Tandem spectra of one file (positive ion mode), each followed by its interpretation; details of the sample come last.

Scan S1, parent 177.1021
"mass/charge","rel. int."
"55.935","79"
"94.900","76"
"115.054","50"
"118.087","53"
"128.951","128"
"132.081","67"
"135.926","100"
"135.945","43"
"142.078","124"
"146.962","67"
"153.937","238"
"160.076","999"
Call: C10H13N2O+; most likely C10H12N2O as [M+H]+. No structure assigned. Likely class: Indoles and derivatives. Retention 0.5 min.
Candidates for C10H12N2O [M+H]+, with the chance of each: 4-Hydroxytryptamine, NCCc1c[nH]c2cccc(O)c12: 0.25; 6-Hydroxytryptamine, NCCc1c[nH]c2cc(O)ccc12: 0.04; something else: 0.71

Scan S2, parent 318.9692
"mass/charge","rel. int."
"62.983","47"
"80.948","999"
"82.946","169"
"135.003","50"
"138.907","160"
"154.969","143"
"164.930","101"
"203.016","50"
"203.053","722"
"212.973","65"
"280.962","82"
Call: Unassigned. Retention 0.4 min.

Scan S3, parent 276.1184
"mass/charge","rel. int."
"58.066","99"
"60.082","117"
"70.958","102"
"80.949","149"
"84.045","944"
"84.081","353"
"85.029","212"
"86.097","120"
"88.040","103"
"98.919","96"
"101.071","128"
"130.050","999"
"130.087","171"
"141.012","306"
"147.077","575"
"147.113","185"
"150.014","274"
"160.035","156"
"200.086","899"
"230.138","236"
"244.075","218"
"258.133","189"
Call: The ion is C10H18N3O6+. Likely class: Carboxylic acids and derivatives. Retention 0.4 min.

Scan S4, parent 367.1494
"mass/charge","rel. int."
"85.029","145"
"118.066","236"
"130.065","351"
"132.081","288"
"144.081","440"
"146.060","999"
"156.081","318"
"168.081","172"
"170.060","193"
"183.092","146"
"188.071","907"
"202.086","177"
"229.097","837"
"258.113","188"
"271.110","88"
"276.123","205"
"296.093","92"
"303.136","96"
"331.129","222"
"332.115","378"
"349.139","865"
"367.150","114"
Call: Formula C17H22N2O7, ion [M+H]+. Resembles 1-beta-D-Glucopyranosyl-L-tryptophan (C(=O)(O)C(N)Cc1cn(C2OC(CO)C(O)C(O)C2O)c2ccccc12) but not peak for peak; possibly an isomer. Retention 1.3 min.

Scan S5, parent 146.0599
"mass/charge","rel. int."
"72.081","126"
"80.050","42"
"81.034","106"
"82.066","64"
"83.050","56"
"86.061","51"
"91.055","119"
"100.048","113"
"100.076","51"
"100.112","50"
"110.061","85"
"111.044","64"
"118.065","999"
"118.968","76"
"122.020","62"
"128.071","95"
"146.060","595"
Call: The ion is C9H8NO+. Possibly formed in the source. Retention 1.0 min.

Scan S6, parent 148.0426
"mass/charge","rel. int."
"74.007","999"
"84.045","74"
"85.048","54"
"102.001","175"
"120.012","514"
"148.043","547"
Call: The ion is C5H10NO2S+. Likely class: Carboxylic acids and derivatives. Retention 0.4 min.

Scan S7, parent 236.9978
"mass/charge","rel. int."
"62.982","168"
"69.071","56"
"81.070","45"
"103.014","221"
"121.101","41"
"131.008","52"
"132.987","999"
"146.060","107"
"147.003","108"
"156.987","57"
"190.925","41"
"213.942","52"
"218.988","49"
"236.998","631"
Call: Not annotated. Retention 0.5 min.

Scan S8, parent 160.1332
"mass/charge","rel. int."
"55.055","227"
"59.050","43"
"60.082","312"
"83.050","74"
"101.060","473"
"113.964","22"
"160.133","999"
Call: The ion is C8H18NO2+. Retention 0.4 min.

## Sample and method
Species: Mus musculus
Mass spectrometer: Q Exactive Plus
This injection: treatment: influenza A virus infection; health: influenza; extract: methanol-water then dichloromethane-methanol; latitude and longitude as deposited: 35.19 N, 97.44 W; material: plasma; method: C8 reverse phase, positive polarity, ddMS2, Q Exactive Plus
Title: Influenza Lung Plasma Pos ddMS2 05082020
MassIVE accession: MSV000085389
